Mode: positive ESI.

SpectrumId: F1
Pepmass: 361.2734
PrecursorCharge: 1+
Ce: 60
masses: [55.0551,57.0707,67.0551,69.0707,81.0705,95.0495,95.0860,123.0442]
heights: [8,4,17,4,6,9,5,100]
annotation: ["C4H7+","C4H9+","C5H7+",null,"C6H9+","C6H7O+","C7H11+","C7H7O2+"]
Result: The ion is C23H37O3+. Eluted at 530 s.

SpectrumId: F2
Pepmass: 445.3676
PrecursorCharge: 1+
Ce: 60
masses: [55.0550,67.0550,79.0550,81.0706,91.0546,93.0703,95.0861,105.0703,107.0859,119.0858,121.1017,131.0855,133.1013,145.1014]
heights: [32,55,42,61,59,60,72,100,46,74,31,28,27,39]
annotation: ["C4H7+","C5H7+","C6H7+","C6H9+","C7H7+","C7H9+","C7H11+","C8H9+","C8H11+","C9H11+","C9H13+","C10H11+","C10H13+","C11H13+"]
Result: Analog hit: Panaxatriol | CC1(C)CCCC(C)(C2CCC3(C)C2C(O)CC2C4(C)CCC(O)C(C)(C)C4C(O)CC23C)O1 | [M+H-H2O]+ | delta -14.0157 | -CH2. Ion formula C29H49O3+. The formula is firmer than the structure. Eluted at 536 s.

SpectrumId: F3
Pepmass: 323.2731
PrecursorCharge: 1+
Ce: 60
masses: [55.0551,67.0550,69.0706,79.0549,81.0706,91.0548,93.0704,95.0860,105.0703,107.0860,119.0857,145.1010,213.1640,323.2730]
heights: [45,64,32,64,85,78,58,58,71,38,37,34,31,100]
annotation: ["C4H7+","C5H7+","C5H9+","C6H7+","C6H9+","C7H7+","C7H9+","C7H11+","C8H9+","C8H11+","C9H11+","C11H13+","C16H21+","C24H35+ precursor"]
Result: The ion is C24H35+. This ion alone may not settle the call. Eluted at 545 s.

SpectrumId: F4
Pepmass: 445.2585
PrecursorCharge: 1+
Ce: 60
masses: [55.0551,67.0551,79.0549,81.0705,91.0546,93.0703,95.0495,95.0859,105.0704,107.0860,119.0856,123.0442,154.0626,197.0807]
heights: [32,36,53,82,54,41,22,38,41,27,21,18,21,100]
annotation: ["C4H7+","C5H7+","C6H7+","C6H9+","C7H7+","C7H9+","C6H7O+","C7H11+","C8H9+","C8H11+","C9H11+","C7H7O2+","C8H10O3+•","C10H13O4+"]
Result: The ion is C26H37O6+. Eluted at 549 s.

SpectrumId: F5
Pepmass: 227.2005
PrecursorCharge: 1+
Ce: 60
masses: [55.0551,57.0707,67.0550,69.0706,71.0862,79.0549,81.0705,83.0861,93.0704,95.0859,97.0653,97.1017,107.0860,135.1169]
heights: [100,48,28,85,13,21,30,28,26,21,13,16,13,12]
annotation: ["C4H7+","C4H9+","C5H7+","C5H9+","C5H11+","C6H7+","C6H9+","C6H11+","C7H9+","C7H11+","C6H9O+","C7H13+","C8H11+",null]
Result: The ion is C14H27O2+. Eluted at 556 s.

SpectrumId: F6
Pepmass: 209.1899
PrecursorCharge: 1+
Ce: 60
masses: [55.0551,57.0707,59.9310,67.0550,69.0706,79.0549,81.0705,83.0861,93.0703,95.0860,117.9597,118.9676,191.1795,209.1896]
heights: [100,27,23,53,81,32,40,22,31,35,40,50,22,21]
annotation: ["C4H7+","C4H9+",null,"C5H7+","C5H9+","C6H7+","C6H9+","C6H11+","C7H9+","C7H11+",null,null,"C14H23+ (H2O lost)","C14H25O+ precursor"]
Result: The ion is C14H25O+. Eluted at 556 s.

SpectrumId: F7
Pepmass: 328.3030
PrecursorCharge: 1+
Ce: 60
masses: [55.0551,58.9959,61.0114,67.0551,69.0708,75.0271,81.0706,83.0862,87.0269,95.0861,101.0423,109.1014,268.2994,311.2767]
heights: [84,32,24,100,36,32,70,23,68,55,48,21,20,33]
annotation: ["C4H7+","C2H3S+","C2H5S+","C5H7+","C5H9+","C3H7S+","C6H9+","C6H11+","C4H7S+","C7H11+","C5H9S+","C8H13+",null,null]
Result: The ion is C20H42NS+. Eluted at 560 s.

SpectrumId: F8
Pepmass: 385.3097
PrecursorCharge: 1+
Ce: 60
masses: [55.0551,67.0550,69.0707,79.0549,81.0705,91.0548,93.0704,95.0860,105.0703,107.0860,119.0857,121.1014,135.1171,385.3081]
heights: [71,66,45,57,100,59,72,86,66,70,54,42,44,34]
annotation: ["C4H7+","C5H7+","C5H9+","C6H7+","C6H9+","C7H7+","C7H9+","C7H11+","C8H9+","C8H11+","C9H11+","C9H13+","C10H15+","C26H41O2+ precursor"]
Result: Tentative composition C26H41O2+. Eluted at 562 s.

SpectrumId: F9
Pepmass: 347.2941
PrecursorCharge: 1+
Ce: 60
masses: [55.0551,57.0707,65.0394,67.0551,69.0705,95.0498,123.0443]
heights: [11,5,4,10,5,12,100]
annotation: ["C4H7+","C4H9+",null,"C5H7+","C5H9+","C6H7O+","C7H7O2+"]
Result: The ion is C23H39O2+. Eluted at 567 s.

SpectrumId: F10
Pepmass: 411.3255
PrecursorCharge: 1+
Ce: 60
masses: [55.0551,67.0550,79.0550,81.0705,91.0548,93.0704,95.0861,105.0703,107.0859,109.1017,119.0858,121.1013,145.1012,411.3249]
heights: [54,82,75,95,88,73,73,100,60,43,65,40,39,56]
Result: Not annotated. Eluted at 577 s.

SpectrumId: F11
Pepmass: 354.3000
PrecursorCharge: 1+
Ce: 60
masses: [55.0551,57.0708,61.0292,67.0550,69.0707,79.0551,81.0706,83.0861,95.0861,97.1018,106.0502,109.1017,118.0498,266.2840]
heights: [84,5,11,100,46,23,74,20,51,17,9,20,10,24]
annotation: ["C4H7+","C4H9+","C2H5O2+","C5H7+","C5H9+","C6H7+","C6H9+","C6H11+","C7H11+","C7H13+","C3H8NO3+","C8H13+","C4H8NO3+",null]
Result: C21H40NO3+; most likely C21H39NO3 as [M+H]+. No structure assigned. Eluted at 586 s.
Structure candidates for C21H39NO3 [M+H]+, most likely first: CCCCCC=CCC=CCCCCCCCCNC(=O)C(O)CO (in silico) (0.19); other (0.81)

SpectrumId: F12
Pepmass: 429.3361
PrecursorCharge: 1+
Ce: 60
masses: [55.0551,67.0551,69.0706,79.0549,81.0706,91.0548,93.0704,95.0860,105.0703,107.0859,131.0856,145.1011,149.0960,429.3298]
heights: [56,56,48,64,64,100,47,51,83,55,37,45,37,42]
annotation: ["C4H7+","C5H7+","C5H9+","C6H7+","C6H9+","C7H7+","C7H9+","C7H11+","C8H9+","C8H11+","C10H11+","C11H13+","C10H13O+",null]
Result: C28H45O3+; most likely C28H44O3 as [M+H]+. No structure assigned. Class: Steroids and steroid derivatives. Eluted at 588 s.
Structure candidates for C28H44O3 [M+H]+, most likely first: Ergosterol peroxide, CC(C)C(C)C=CC(C)C1CCC2C1(C)CCC1C23C=CC2(CC(O)CCC12C)OO3 (0.30); CC(C)CCCC(C)C1CCC2C3CC(=O)C4=CC5OCOC5CC4(C)C3CCC12C (0.06); CC(=O)OC1CCC2=C(C1)C(=O)CC1C2CCC2(C)C(C(C)CCCC(C)C)CCC12 (0.06); other (0.58)

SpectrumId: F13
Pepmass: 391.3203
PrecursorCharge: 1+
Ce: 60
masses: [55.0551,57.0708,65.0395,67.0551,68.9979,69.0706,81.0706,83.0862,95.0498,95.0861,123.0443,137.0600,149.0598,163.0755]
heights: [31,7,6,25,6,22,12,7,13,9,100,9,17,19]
annotation: ["C4H7+","C4H9+","C5H5+","C5H7+","C3HO2+","C5H9+","C6H9+","C6H11+","C6H7O+","C7H11+","C7H7O2+","C8H9O2+","C9H9O2+","C10H11O2+"]
Result: The ion is C25H43O3+. Eluted at 595 s.
Structure candidates for C25H42O3 [M+H]+, most likely first: 1-(3,5-dihydroxyphenyl)nonadecan-2-one, CCCCCCCCCCCCCCCCCC(=O)Cc1cc(O)cc(O)c1 (0.10); OCCCCCCCCCCC=CCCCCCCCc1cc(O)cc(O)c1 (in silico) (0.03); other (0.87)

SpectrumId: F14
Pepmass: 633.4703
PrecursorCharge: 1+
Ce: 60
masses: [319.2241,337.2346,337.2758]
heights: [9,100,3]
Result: Not annotated. Eluted at 614 s.

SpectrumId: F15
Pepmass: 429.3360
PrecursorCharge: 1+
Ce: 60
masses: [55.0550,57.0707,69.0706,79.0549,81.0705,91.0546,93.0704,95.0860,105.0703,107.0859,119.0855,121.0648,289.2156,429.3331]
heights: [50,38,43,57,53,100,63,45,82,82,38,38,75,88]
annotation: ["C4H7+","C4H9+","C5H9+","C6H7+","C6H9+","C7H7+","C7H9+","C7H11+","C8H9+","C8H11+","C9H11+","C8H9O+",null,null]
Result: Tentative: Ergosterol peroxide (C28H44O3, [M+H]+), CC(C)C(C)C=CC(C)C1CCC2C1(C)CCC1C23C=CC2(CC(O)CCC12C)OO3, or a close isomer. Belongs to Lipids and lipid-like molecules / Steroids and steroid derivatives. Eluted at 631 s.

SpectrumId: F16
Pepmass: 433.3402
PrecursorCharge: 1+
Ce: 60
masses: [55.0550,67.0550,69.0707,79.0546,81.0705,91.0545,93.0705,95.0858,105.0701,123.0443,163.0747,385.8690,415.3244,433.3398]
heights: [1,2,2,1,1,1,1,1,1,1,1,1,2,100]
annotation: ["C4H7+","C5H7+","C5H9+","C6H7+","C6H9+","C7H7+","C7H9+","C7H11+","C8H9+","C7H7O2+",null,null,null,"C24H46N2NaO3+ precursor"]
Result: The ion is C24H46N2NaO3+. This ion alone may not settle the call. Eluted at 635 s.

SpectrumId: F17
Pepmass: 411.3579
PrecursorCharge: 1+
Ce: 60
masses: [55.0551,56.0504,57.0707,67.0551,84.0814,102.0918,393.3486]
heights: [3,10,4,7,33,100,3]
annotation: [null,"C3H6N+",null,"C5H7+","C5H10N+","C5H12NO+",null]
Result: The ion is C24H47N2O3+. Eluted at 636 s.

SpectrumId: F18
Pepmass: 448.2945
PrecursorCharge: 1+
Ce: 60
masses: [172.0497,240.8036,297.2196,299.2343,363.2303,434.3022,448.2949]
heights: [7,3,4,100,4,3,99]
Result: No annotation. Eluted at 638 s.

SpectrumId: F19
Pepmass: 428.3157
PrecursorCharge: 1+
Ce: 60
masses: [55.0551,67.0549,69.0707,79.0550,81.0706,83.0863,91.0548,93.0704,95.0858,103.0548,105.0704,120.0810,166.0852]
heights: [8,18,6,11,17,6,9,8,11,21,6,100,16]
annotation: ["C4H7+","C5H7+","C5H9+","C6H7+","C6H9+","C6H11+","C7H7+","C7H9+","C7H11+","C8H7+","C8H9+","C8H10N+",null]
Result: C27H42NO3+; most likely C27H41NO3 as [M+H]+. No structure assigned. Eluted at 646 s.

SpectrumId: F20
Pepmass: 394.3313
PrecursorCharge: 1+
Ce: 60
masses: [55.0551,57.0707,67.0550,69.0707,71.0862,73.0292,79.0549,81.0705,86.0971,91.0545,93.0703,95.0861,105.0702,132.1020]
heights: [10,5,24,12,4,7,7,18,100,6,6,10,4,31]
annotation: ["C4H7+","C4H9+","C5H7+","C5H9+",null,"C3H5O2+","C6H7+","C6H9+","C5H12N+","C7H7+","C7H9+","C7H11+",null,"C6H14NO2+"]
Result: Tentative composition C24H44NO3+. This ion alone may not settle the call. Eluted at 648 s.

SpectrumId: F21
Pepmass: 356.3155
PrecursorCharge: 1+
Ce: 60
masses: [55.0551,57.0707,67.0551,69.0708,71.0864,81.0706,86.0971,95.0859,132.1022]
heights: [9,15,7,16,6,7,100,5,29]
annotation: ["C4H7+","C4H9+","C5H7+","C5H9+","C5H11+","C6H9+","C5H12N+","C7H11+","C6H14NO2+"]
Result: C21H42NO3+; most likely C21H41NO3 as [M+H]+. No structure assigned. Class: Carboxylic acids and derivatives. Eluted at 649 s.
Structure candidates for C21H41NO3 [M+H]+, most likely first: 4-methyl-2-(pentadecanoylamino)pentanoic acid, CCCCCCCCCCCCCCC(=O)NC(CC(C)C)C(=O)O (in silico) (0.09); 3-methyl-2-(pentadecanoylamino)pentanoic acid, CCCCCCCCCCCCCCC(=O)NC(C(=O)O)C(C)CC (0.05); other (0.86)

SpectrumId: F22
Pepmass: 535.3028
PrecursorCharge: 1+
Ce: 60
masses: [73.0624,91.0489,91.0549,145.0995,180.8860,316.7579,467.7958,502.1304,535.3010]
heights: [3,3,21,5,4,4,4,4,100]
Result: No annotation. Eluted at 657 s.

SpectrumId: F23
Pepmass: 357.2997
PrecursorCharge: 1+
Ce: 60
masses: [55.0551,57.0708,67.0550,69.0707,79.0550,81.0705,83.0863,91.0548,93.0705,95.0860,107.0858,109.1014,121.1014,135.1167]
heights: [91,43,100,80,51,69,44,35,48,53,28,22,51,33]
annotation: ["C4H7+","C4H9+","C5H7+","C5H9+","C6H7+","C6H9+","C6H11+","C7H7+","C7H9+","C7H11+","C8H11+","C8H13+","C9H13+","C10H15+"]
Result: [M+H]+ of MG 18:1, C21H40O4. Eluted at 659 s.

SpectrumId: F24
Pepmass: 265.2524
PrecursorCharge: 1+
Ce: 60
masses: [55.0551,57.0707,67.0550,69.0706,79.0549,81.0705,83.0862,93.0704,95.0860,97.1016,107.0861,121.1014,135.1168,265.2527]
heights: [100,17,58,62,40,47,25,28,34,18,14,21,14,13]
annotation: ["C4H7+","C4H9+","C5H7+","C5H9+","C6H7+","C6H9+","C6H11+","C7H9+","C7H11+","C7H13+","C8H11+","C9H13+","C10H15+","C18H33O+ precursor"]
Result: The ion is C18H33O+. Eluted at 668 s.

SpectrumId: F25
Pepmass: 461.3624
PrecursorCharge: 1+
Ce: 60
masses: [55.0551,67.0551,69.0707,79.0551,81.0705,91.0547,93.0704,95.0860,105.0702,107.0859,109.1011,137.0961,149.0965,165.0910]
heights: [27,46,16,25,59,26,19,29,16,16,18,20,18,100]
annotation: ["C4H7+","C5H7+","C5H9+","C6H7+","C6H9+","C7H7+","C7H9+","C7H11+","C8H9+","C8H11+","C8H13+","C9H13O+","C10H13O+","C10H13O2+"]
Result: The ion is C29H49O4+. Class: Prenol lipids. Eluted at 670 s.

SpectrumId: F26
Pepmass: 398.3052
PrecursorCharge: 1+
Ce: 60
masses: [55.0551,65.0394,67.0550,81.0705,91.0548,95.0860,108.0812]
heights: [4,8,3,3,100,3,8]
annotation: [null,"C5H5+",null,null,"C7H7+",null,"C7H10N+"]
Result: The ion is C26H40NO2+. Class: Fatty Acyls. Eluted at 676 s.

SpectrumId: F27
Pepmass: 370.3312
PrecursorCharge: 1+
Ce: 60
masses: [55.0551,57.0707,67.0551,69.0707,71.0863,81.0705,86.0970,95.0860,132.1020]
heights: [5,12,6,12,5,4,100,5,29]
annotation: ["C4H7+","C4H9+","C5H7+","C5H9+","C5H11+",null,"C5H12N+","C7H11+","C6H14NO2+"]
Result: C22H44NO3+; most likely C22H43NO3 as [M+H]+. No structure assigned. Class: Carboxylic acids and derivatives. Eluted at 685 s.
Structure candidates for C22H43NO3 [M+H]+, most likely first: Leu-C16:0, CCCCCCCCCCCCCCCC(=O)NC(CC(C)C)C(=O)O (0.18); N-Palmitoyl isoleucine, CCCCCCCCCCCCCCCC(=O)NC(C(=O)O)C(C)CC (0.17); 2-(hexadecanoylamino)hexanoic acid, CCCCCCCCCCCCCCCC(=O)NC(CCCC)C(=O)O (0.04); other (0.61)

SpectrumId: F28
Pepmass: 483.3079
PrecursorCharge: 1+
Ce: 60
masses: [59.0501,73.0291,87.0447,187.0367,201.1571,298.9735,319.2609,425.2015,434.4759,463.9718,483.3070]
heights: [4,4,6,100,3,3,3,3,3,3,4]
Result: Not annotated. Eluted at 691 s.

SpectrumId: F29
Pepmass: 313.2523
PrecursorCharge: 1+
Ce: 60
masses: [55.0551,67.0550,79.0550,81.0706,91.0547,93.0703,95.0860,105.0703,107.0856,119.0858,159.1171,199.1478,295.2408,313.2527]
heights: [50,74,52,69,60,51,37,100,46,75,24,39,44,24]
annotation: ["C4H7+","C5H7+","C6H7+","C6H9+","C7H7+","C7H9+","C7H11+","C8H9+","C8H11+","C9H11+","C12H15+",null,null,"C22H33O+ precursor"]
Result: The ion is C22H33O+. Eluted at 713 s.

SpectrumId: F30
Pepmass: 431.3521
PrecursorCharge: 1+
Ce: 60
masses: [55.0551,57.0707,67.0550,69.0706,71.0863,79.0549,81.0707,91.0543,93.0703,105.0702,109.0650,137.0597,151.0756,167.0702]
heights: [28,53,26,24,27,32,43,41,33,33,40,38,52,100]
annotation: ["C4H7+","C4H9+","C5H7+","C5H9+","C5H11+","C6H7+","C6H9+","C7H7+","C7H9+","C8H9+","C7H9O+","C8H9O2+","C9H11O2+","C9H11O3+"]
Result: The ion is C28H47O3+. Eluted at 717 s.
Structure candidates for C28H46O3 [M+H]+, most likely first: CC(=CCC1=C(O)C(C)=C(C)C(=O)C1=O)CCCC(C)CCCC(C)CCCC(C)C (0.11); Cc1c(O)cc2c(c1C=O)OC(C)(CCCC(C)CCCC(C)CCCC(C)C)CC2 (0.10); COC1=CC(=O)C(C)=C(CC=C(C)CCCC(C)CCCC(C)CCCC(C)C)C1=O (in silico) (0.08); Cc1c(O)cc2c(c1C)OC(C)(CCCC(C)CCCC(C)CCCC(C)C)CC2=O (0.07); COC1=C(CC=C(C)CCCC(C)CCCC(C)CCCC(C)C)C(=O)C(C)=CC1=O (0.06); other (0.58)

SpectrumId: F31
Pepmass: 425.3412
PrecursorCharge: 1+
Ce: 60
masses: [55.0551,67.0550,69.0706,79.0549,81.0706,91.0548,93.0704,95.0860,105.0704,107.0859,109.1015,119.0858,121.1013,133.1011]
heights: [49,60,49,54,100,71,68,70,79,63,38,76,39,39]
annotation: ["C4H7+","C5H7+","C5H9+","C6H7+","C6H9+","C7H7+","C7H9+","C7H11+","C8H9+","C8H11+","C8H13+","C9H11+","C9H13+","C10H13+"]
Result: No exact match. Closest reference: Trametenolic acid, CC(C)=CCCC(C(=O)O)C1CCC2(C)C3=C(CCC12C)C1(C)CCC(O)C(C)(C)C1CC3 ([M+H-H2O]+ 439.3571), shifted by -14.0157 (-CH2). That gives C29H45O2+. The link is tentative. Eluted at 743 s.

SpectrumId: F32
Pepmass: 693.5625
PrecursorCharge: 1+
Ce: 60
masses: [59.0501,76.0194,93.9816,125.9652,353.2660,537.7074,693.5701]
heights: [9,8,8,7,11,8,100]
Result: Not annotated. Eluted at 758 s.

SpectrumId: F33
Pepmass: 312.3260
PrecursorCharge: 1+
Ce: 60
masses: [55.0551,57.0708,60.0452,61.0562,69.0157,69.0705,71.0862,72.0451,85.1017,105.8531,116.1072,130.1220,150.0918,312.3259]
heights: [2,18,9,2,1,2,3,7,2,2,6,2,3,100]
annotation: ["C4H7+","C4H9+","C2H6NO+",null,null,"C5H9+","C5H11+","C3H6NO+","C6H13+",null,"C6H14NO+",null,null,"C20H42NO+ precursor"]
Result: C20H42NO+; most likely C20H41NO as [M+H]+. No structure assigned. Eluted at 775 s.

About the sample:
Sample origin: Rattus norvegicus
Mass spectrometer: Thermo Q Exactive Orbitrap
Dose: 0.315 g/kg body weight
Material: feces
Treatment: Rhododendron molle extract
Health: CCl4-induced liver fibrosis
Time: 2 weeks
Study: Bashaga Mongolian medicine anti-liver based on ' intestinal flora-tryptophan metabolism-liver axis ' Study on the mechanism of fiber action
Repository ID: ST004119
